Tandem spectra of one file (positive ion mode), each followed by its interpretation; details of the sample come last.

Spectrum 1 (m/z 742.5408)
- 30-100%: 599.5070 [C39H67O4+], 601.5180 [C39H69O4+], 602.5262 [C35H73NO4P+]
- 10-30%: 164.0067, 184.0709 [C5H15NO4P+], 600.4990 [C38H66NO4+], 603.5313, 742.5386 [C41H77NO8P+ (precursor)]
- 0-10%: 247.2400 [C18H31+], 599.5757
Ion formula C41H77NO8P+; adduct and structure open. Estimated probability 0.98. Retention 354 s.

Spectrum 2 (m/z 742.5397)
- 30-100%: 601.5182 [C39H69O4+], 602.5232
- 10-30%: 599.5035 [C39H67O4+], 600.5076 [C35H71NO4P+]
- 0-10%: 184.0760 [C12H10NO+], 265.2514 [C18H33O+], 603.5359 [C39H71O4+], 605.4943, 703.4650, 742.5480
Ion formula C41H77NO8P+; adduct and structure open. Estimated probability 0.99. Retention 353 s.

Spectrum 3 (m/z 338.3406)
- 30-100%: 338.3409 [C22H44NO+ (precursor)]
- 10-30%: 303.3039 [C22H39+ loss of H2O + NH3], 321.3144 [C22H41O+ loss of NH3]
- 0-10%: 83.0857 [C6H11+], 97.1012 [C7H13+], 111.1167 [C8H15+], 114.0907 [C6H12NO+], 135.1163 [C10H15+], 149.1306 [C11H17+], 322.3174
Lipid FA 22:1 amide (C22H43NO, [M+H]+), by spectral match. Retention 356 s.

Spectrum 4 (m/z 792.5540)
- 30-100%: 651.5372 [C43H71O4+], 652.5384
- 10-30%: 653.5419, 792.5576 [C45H79NO8P+ (precursor)]
- 0-10%: 184.0710 [C5H15NO4P+], 250.2512 [C17H32N+], 264.2660 [C18H34N+], 354.2745, 621.4987 [C38H70O4P+], 790.5204
Ion formula C45H79NO8P+; adduct and structure open. Estimated probability 0.97. Retention 366 s.

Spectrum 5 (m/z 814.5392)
- 30-100%: 184.0734, 814.5349 [C45H78NNaO8P+ (precursor)]
- 10-30%: 164.0070 [C2H8NNaO4P+], 176.1270 [C8H18NO3+], 184.0408, 185.0737, 673.5234, 674.5214, 738.5482, 811.5275
Ion formula C45H78NNaO8P+; adduct and structure open. This ion alone may not settle the call. Estimated probability 0.95. Retention 367 s.

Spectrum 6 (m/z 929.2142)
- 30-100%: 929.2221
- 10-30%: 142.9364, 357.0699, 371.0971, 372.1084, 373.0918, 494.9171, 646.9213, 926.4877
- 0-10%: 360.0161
No confident match or formula. Retention 438 s.

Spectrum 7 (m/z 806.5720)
- 30-100%: 184.0719 [C5H15NO4P+], 806.5709 [C46H81NO8P+ (precursor)]
- 0-10%: 124.9995 [C2H6O4P+], 185.0739, 804.5488
Level 3: PC 38:6 | C46H80NO8P | [M+H]+. Retention 441 s.

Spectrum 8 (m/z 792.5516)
- 30-100%: 651.5364 [C43H71O4+], 652.5397
- 10-30%: 184.0722 [C5H15NO4P+], 792.5623
- 0-10%: 653.5443, 745.4874, 788.5176
Ion formula C45H79NO8P+; adduct and structure open. Estimated probability 0.97. Retention 367 s.

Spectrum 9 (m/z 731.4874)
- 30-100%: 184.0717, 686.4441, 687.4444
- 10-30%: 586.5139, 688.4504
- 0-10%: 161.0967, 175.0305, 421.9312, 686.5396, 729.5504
Unknown. Retention 379 s.

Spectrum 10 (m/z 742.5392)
- 30-100%: 599.4998, 601.5174 [C39H69O4+], 602.5316
- 10-30%: 164.0071, 600.5130, 603.5326, 739.5063, 740.5178, 742.5480
- 0-10%: 598.4797
Ion formula C41H77NO8P+; adduct and structure open. Class: Glycerophospholipids. Estimated probability 0.98. Retention 352 s.

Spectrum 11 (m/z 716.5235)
- 30-100%: 575.5046 [C37H67O4+], 576.5076 [C33H71NO4P+]
- 10-30%: 184.0713 [C5H15NO4P+], 577.5136, 716.5295
- 0-10%: 216.0596, 245.2207, 264.2381, 339.2874 [C21H39O3+], 545.4217
Ion formula C39H75NO8P+; adduct and structure open. Estimated probability 0.99. Retention 351 s.

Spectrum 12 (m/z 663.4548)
- 30-100%: 495.2646 [C30H40O4P+], 551.3304 [C34H48O4P+], 607.3916 [C38H56O4P+ loss of C4H8], 663.4545 [C42H64O4P+ (precursor)]
- 10-30%: 383.1383 [C22H24O4P+], 439.2029 [C26H32O4P+], 552.3355, 608.3933, 661.4576
- 0-10%: 625.4231
Level 3: C42H63O4P | [M+H]+ | Tris(2,4-di-tert-butylphenyl)phosphate or isomer | CC(C)(C)c1ccc(OP(=O)(Oc2ccc(C(C)(C)C)cc2C(C)(C)C)Oc2ccc(C(C)(C)C)cc2C(C)(C)C)c(C(C)(C)C)c1. Retention 379 s.

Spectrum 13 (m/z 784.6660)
- 30-100%: 184.0714, 264.2689 [C18H34N+]
- 10-30%: 604.6044 [C40H78NO2+], 605.6014 [C44H77+], 766.6507 [C46H88NO7+ loss of H2O], 767.6550, 782.5701
- 0-10%: 185.0752, 606.5967 [C43H76N+], 781.5587
Fragments are those of a hexosylceramide. Mass fits HexCer 18:1;O2/22:0, C46H89NO8, as [M+H]+. Retention 402 s.

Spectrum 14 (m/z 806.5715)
- 30-100%: 184.0721 [C5H15NO4P+], 806.5704 [C46H81NO8P+ (precursor)]
- 0-10%: 185.0755, 802.5361, 804.5505
Level 3: PC 38:6 | C46H80NO8P | [M+H]+. Retention 382 s.

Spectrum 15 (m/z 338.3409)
- 30-100%: 338.3412 [C22H44NO+ (precursor)]
- 10-30%: 303.3049 [C22H39+ loss of H2O + NH3], 321.3159 [C22H41O+ loss of NH3]
- 0-10%: 83.0862 [C6H11+], 97.1005 [C7H13+], 111.1164 [C8H15+], 135.1168 [C10H15+], 139.1108 [C9H15O+], 149.1322 [C11H17+], 322.3179
Ion formula C22H44NO+; adduct and structure open. Estimated probability 0.97. Retention 357 s.

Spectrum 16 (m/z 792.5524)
- 30-100%: 651.5361 [C43H71O4+], 652.5365, 792.5624
- 10-30%: 184.0716 [C5H15NO4P+], 653.5417
- 0-10%: 267.2679 [C18H35O+], 390.2660 [C23H36NO4+], 490.3894 [C30H52NO4+], 644.4399 [C38H63NO5P+], 790.5559
Ion formula C45H79NO8P+; adduct and structure open. Class: Glycerophospholipids. Estimated probability 0.92. Retention 365 s.

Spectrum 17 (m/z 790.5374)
- 30-100%: 790.5383 [C45H77NO8P+ (precursor)]
- 10-30%: 649.5162 [C43H69O4+], 650.5071, 651.5355 [C43H71O4+]
- 0-10%: 124.0911, 164.0084 [C4H7NO4P+], 480.8466, 650.5405, 748.5265 [C43H75NO7P+ loss of C2H2O], 787.6008
Level 3: PE 40:7 | C45H76NO8P | [M+H]+. Retention 414 s.

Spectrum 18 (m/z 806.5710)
- 30-100%: 184.0718 [C5H15NO4P+]
- 10-30%: 806.5746 [C46H81NO8P+ (precursor)]
- 0-10%: 185.0742, 619.4649 [C34H68O7P+], 804.5488
PC 38:6, C46H80NO8P, [M+H]+; phosphatidylcholine by its class-specific fragments. Retention 352 s.

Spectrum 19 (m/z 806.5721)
- 30-100%: 184.0721 [C5H15NO4P+], 806.5718 [C46H81NO8P+ (precursor)]
- 0-10%: 185.0731, 804.5541
Ion C46H81NO8P+, likely [M+H]+ of C46H80NO8P; structure open. Class: Glycerophospholipids. Estimated probability 0.92. Retention 443 s.

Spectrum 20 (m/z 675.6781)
- 30-100%: 338.3428 [C22H44NO+], 339.3427
- 10-30%: 321.3187, 641.4787, 642.4818
- 0-10%: 303.2995 [C17H39N2O2+], 338.3040 [C21H40NO2+], 361.2337, 639.4734, 640.4517
Ion formula C44H87N2O2+; adduct and structure open. Estimated probability 0.99. Retention 357 s.

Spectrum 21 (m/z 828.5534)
- 30-100%: 645.4880, 828.5568 [C46H80NNaO8P+ (precursor)]
- 10-30%: 146.9803 [C2H5NaO4P+], 623.5076, 646.4944, 769.4755 [C43H71NaO8P+ loss of C3H9N]
- 0-10%: 86.0961 [C5H12N+], 184.0710, 647.4948, 770.4864
Ion formula C46H80NNaO8P+; adduct and structure open. Estimated probability 0.98. Retention 448 s.

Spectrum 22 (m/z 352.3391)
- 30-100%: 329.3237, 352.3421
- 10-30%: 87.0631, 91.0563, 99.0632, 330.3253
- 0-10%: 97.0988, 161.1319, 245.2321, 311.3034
Unassigned. Retention 406 s.

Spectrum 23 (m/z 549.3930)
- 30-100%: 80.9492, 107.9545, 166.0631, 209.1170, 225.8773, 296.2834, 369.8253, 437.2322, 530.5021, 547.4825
Not annotated. Retention 394 s.

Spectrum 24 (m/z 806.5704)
- 30-100%: 184.0719 [C5H15NO4P+], 806.5730 [C46H81NO8P+ (precursor)]
- 0-10%: 185.0755
Ion C46H81NO8P+, likely [M+H]+ of C46H80NO8P; structure open. Estimated probability 0.92. Retention 382 s.

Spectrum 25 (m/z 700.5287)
- 30-100%: 184.0734, 337.2720 [C21H37O3+]
- 10-30%: 338.2845, 364.2705, 663.4474
- 0-10%: 151.1478 [C11H19+], 365.2559, 559.5146, 682.5177 [C39H73NO6P+ loss of H2O], 683.4313
Best ion formula, uncertain: C39H75NO7P+. Estimated probability 0.58. Retention 384 s.

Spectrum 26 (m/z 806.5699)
- 30-100%: 184.0724 [C5H15NO4P+], 806.5693
- 0-10%: 185.0752, 804.5651
phosphatidylcholine; PC 38:6; C46H80NO8P; [M+H]+. Sum composition; the individual chains are not resolved. Retention 384 s.

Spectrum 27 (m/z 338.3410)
- 30-100%: 338.3415 [C22H44NO+ (precursor)]
- 10-30%: 303.3034 [C22H39+ loss of H2O + NH3], 321.3141 [C22H41O+ loss of NH3]
- 0-10%: 83.0859 [C6H11+], 97.1012 [C7H13+], 111.1163 [C8H15+], 128.1064 [C7H14NO+], 135.1163 [C10H15+], 149.1315 [C11H17+], 322.3180
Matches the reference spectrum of FA 22:1 amide: C22H43NO, ion [M+H]+. Retention 356 s.

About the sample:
Sample origin: Homo sapiens
Instrument: maXis
Preparation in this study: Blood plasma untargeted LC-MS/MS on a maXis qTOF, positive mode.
This injection: method: LC-MS/MS positive mode maXis; clinical group: after antibiotics; time: 480 min after dosing; material: blood plasma; treatment: probe drugs (omeprazole, dextromethorphan, caffeine, midazolam)
Data set: INN - Drug Metabolism Blood
MassIVE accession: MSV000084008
